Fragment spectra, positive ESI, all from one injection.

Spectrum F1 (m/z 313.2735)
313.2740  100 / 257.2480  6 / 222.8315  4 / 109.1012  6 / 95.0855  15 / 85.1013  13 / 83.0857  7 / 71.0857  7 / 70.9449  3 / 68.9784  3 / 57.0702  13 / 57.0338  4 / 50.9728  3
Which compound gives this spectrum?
Ion formula C19H37O3+; adduct and structure open. Likely class: Glycerolipids.
Peak formulas, by exact mass: m/z 313.2740 precursor | m/z 257.2480 C16H33O2+ (loss of C3H4O) | m/z 109.1012 C8H13+ | m/z 95.0855 C7H11+ | m/z 85.1013 C6H13+ | m/z 83.0857 C6H11+ | m/z 71.0857 C5H11+ | m/z 57.0702 C4H9+ | m/z 57.0338 C3H5O+

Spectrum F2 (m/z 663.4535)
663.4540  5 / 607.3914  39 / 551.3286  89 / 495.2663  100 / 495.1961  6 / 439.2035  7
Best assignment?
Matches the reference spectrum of Tris(2,4-di-tert-butylphenyl)phosphate. Formula C42H63O4P, ion [M+H]+, structure C(C)(C)(C)c1ccc(OP(=O)(Oc2ccc(C(C)(C)C)cc2C(C)(C)C)Oc2ccc(C(C)(C)C)cc2C(C)(C)C)c(C(C)(C)C)c1. Regioisomers cannot be ruled out by MS2. Compound class: Organic acids and derivatives > Organic phosphoric acids and derivatives. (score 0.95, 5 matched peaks).
Peak formulas, by exact mass: m/z 663.4540 precursor | m/z 607.3914 C38H56O4P+ (loss of C4H8) | m/z 551.3286 C34H48O4P+ | m/z 495.2663 C30H40O4P+ | m/z 439.2035 C26H32O4P+

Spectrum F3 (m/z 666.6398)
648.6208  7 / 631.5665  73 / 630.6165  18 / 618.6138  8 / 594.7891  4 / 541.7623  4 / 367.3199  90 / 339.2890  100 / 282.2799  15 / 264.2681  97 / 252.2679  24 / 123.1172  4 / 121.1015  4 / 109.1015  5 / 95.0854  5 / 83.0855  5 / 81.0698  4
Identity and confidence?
Ion formula C42H84NO4+; adduct and structure open.
Peak formulas, by exact mass: m/z 630.6165 C42H80NO2+ (loss of 2 H2O) | m/z 367.3199 C23H43O3+ | m/z 339.2890 C21H39O3+ | m/z 282.2799 C18H36NO+ | m/z 264.2681 C18H34N+ | m/z 252.2679 C17H34N+ | m/z 123.1172 C9H15+ | m/z 121.1015 C9H13+ | m/z 109.1015 C8H13+ | m/z 95.0854 C7H11+ | m/z 83.0855 C6H11+ | m/z 81.0698 C6H9+

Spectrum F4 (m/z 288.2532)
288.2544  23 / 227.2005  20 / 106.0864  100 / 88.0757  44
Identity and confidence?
[M+H]+ of C16H33NO3: Lauryl diethanolamide, CCCCCCCCCCCC(=O)N(CCO)CCO, or an isomer much like it. Likely class: Fatty Acyls.
Peak formulas, by exact mass: m/z 288.2544 precursor | m/z 227.2005 C14H27O2+ (loss of C2H7NO) | m/z 106.0864 C4H12NO2+ | m/z 88.0757 C4H10NO+
Ranked candidates for C16H33NO3 [M+H]+: Lauryl diethanolamide, CCCCCCCCCCCC(=O)N(CCO)CCO 16% | other 84%

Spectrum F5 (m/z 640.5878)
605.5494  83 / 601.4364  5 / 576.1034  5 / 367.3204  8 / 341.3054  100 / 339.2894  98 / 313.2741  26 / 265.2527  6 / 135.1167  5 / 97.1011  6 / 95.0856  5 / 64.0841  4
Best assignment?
Lipid: DG 18:0_18:1 (C39H74O5, [M+NH4]+).
Peak formulas, by exact mass: m/z 605.5494 C39H73O4+ (loss of H2O + NH3) | m/z 367.3204 C23H43O3+ | m/z 341.3054 C21H41O3+ | m/z 339.2894 C21H39O3+ | m/z 313.2741 C19H37O3+ | m/z 265.2527 C18H33O+ | m/z 135.1167 C10H15+ | m/z 97.1011 C7H13+ | m/z 95.0856 C7H11+

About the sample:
Species: Homo sapiens
MS platform: Thermo Q Exactive Orbitrap
Sample: strain: 22Rv1; material: prostate cancer cells; extract: butanol-methanol 1:1; genotype: THEM6 knockout 1 (CRISPR); condition: 22rv1_T6_KO1; chromatography: Reversed phase; Acquity CSH C18 (100 x 2.1mm, 1.7um)
Data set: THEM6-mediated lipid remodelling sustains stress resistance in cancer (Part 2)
